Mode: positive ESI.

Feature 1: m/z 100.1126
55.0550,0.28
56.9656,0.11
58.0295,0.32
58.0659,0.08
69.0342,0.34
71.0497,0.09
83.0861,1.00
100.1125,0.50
Composition C6H14N+; not identified further. (p = 1.00). RT = 11.8 min Collision energy 20.
Fragment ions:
  m/z 100.1125 C6H14N+ (precursor)
  m/z 83.0861 C6H11+ (loss of NH3)
  m/z 58.0659 C3H8N+ (loss of C3H6)
  m/z 55.0550 C4H7+ (loss of C2H7N)

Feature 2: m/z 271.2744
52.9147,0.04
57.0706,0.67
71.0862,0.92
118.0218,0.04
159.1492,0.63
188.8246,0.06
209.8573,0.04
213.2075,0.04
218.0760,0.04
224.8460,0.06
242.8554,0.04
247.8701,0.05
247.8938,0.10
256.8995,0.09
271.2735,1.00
Ion C16H35N2O+, likely [M+H]+ of C16H34N2O; structure open. Likely class: Organonitrogen compounds. (p = 0.91). RT = 12.3 min Collision energy 20.
Possible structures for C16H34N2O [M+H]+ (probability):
  N,N-dioctylnitrous amide, CCCCCCCCN(CCCCCCCC)N=O, p=39%
  N,N-bis(2-ethylhexyl)nitrous amide, CCCCC(CC)CN(CC(CC)CCCC)N=O, p=11%
  not listed, p=50%
Fragment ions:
  m/z 271.2735 C16H35N2O+ (precursor)
  m/z 159.1492 C8H19N2O+
  m/z 71.0862 C5H11+
  m/z 57.0706 C4H9+

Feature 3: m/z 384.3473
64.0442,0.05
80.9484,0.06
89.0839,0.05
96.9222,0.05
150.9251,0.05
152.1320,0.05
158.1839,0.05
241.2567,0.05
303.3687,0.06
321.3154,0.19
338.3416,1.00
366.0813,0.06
Composition C23H46NO3+; not identified further. (p = 0.91). RT = 12.7 min Collision energy 20.
Fragment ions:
  m/z 338.3416 C22H44NO+ (loss of CH2O2)
  m/z 321.3154 C22H41O+ (loss of CH5NO2)

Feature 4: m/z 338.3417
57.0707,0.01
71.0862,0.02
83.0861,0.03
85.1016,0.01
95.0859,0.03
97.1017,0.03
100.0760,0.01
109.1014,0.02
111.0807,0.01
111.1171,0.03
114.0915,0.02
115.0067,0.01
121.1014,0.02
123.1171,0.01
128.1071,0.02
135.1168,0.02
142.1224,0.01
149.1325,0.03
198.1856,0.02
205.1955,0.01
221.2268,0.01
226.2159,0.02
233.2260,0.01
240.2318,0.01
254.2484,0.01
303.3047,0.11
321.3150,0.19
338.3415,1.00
C22H43NO, [M+H]+: FA 22:1 amide or an isomer (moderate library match). RT = 13.1 min Collision energy 20.
Fragment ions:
  m/z 338.3415 C22H44NO+ (precursor)
  m/z 321.3150 C22H41O+ (loss of NH3)
  m/z 303.3047 C22H39+ (loss of H2O + NH3)
  m/z 254.2484 C16H32NO+ (loss of C6H12)
  m/z 198.1856 C12H24NO+
  m/z 149.1325 C11H17+
  m/z 142.1224 C8H16NO+
  m/z 135.1168 C10H15+
  m/z 128.1071 C7H14NO+
  m/z 123.1171 C9H15+
  m/z 121.1014 C9H13+
  m/z 114.0915 C6H12NO+
  m/z 111.1171 C8H15+
  m/z 111.0807 C7H11O+
  m/z 109.1014 C8H13+
  m/z 100.0760 C5H10NO+
  m/z 97.1017 C7H13+
  m/z 95.0859 C7H11+
  m/z 85.1016 C6H13+
  m/z 83.0861 C6H11+

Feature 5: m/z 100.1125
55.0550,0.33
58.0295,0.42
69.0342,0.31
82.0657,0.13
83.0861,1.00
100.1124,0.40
Level 2: Cyclohexylamine | C6H13N | [M+H]+ | C1CCCCC1N. RT = 13.9 min Collision energy 20.
Fragment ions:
  m/z 100.1124 C6H14N+ (precursor)
  m/z 83.0861 C6H11+ (loss of NH3)
  m/z 55.0550 C4H7+ (loss of C2H7N)

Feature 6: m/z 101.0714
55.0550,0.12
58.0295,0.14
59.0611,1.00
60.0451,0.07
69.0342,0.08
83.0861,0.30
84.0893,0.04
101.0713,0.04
Ion C4H9N2O+, likely [M+H]+ of C4H8N2O; structure open. Likely class: Carboxylic acids and derivatives. (p = 0.90). RT = 14.5 min Collision energy 20.
Possible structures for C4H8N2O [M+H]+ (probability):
  CC(=O)N(C)C=N (in silico), p=20%
  not listed, p=80%
Fragment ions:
  m/z 101.0713 C4H9N2O+ (precursor)
  m/z 60.0451 C2H6NO+ (loss of C2H3N)
  m/z 59.0611 C2H7N2+ (loss of C2H2O)
  m/z 58.0295 C2H4NO+ (loss of C2H5N)

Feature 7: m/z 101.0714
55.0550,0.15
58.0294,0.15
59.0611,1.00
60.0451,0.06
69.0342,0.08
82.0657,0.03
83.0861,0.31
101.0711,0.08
Ion C4H9N2O+, likely [M+H]+ of C4H8N2O; structure open. (p = 0.90). RT = 15.0 min Collision energy 20.
Possible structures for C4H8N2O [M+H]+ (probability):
  CC(=O)N(C)C=N (in silico), p=20%
  not listed, p=80%
Fragment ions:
  m/z 101.0711 C4H9N2O+ (precursor)
  m/z 60.0451 C2H6NO+ (loss of C2H3N)
  m/z 59.0611 C2H7N2+ (loss of C2H2O)
  m/z 58.0294 C2H4NO+ (loss of C2H5N)

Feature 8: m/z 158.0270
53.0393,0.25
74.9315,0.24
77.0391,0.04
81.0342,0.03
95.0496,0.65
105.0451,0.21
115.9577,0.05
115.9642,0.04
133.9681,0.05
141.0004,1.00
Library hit: Benzenesulfonamide; C6H7NO2S; [M+H]+; N=S(=O)(O)c1ccccc1. RT = 16.0 min Collision energy 20.
Fragment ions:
  m/z 141.0004 C6H5O2S+ (loss of NH3)
  m/z 95.0496 C6H7O+ (loss of HNOS)
  m/z 81.0342 C5H5O+ (loss of CH3NOS)
  m/z 77.0391 C6H5+ phenyl
  m/z 53.0393 C4H5+

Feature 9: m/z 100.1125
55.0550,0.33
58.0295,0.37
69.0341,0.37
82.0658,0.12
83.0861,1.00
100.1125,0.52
[M+H]+ of Cyclohexylamine (C6H13N); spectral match. C1(N)CCCCC1 A positional isomer or stereoisomer could give the same spectrum. RT = 17.6 min Collision energy 20.
Fragment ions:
  m/z 100.1125 C6H14N+ (precursor)
  m/z 83.0861 C6H11+ (loss of NH3)
  m/z 55.0550 C4H7+ (loss of C2H7N)

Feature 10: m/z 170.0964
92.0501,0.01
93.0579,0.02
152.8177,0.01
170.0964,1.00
Composition C12H12N+; not identified further. (p = 1.00). RT = 17.8 min Collision energy 20.
Fragment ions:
  m/z 170.0964 C12H12N+ (precursor)
  m/z 93.0579 C6H7N+•
  m/z 92.0501 C6H6N+ (loss of C6H6)

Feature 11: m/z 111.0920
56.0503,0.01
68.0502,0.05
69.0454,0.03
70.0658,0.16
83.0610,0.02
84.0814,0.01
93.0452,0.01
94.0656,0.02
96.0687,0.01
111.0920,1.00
Composition C6H11N2+; not identified further. (p = 1.00). RT = 18.0 min Collision energy 20.
Fragment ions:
  m/z 111.0920 C6H11N2+ (precursor)
  m/z 94.0656 C6H8N+ (loss of NH3)
  m/z 84.0814 C5H10N+ (loss of HCN)
  m/z 83.0610 C4H7N2+ (loss of C2H4)
  m/z 70.0658 C4H8N+ (loss of C2H3N)
  m/z 69.0454 C3H5N2+ (loss of C3H6)
  m/z 68.0502 C4H6N+ (loss of C2H5N)
  m/z 56.0503 C3H6N+ (loss of C3H5N)

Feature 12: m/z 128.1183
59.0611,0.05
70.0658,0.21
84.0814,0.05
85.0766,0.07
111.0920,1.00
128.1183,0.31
Composition C6H14N3+; not identified further. (p = 1.00). RT = 18.0 min Collision energy 20.
Fragment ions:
  m/z 128.1183 C6H14N3+ (precursor)
  m/z 111.0920 C6H11N2+ (loss of NH3)
  m/z 85.0766 C4H9N2+ (loss of C2H5N)
  m/z 84.0814 C5H10N+ (loss of CH4N2)
  m/z 70.0658 C4H8N+ (loss of C2H6N2)
  m/z 59.0611 C2H7N2+ (loss of C4H7N)

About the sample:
Acquired on: Thermo Q Exactive HF hybrid Orbitrap
Run type: pooled QC
Sample metadata: material: Phytoplankton
Project: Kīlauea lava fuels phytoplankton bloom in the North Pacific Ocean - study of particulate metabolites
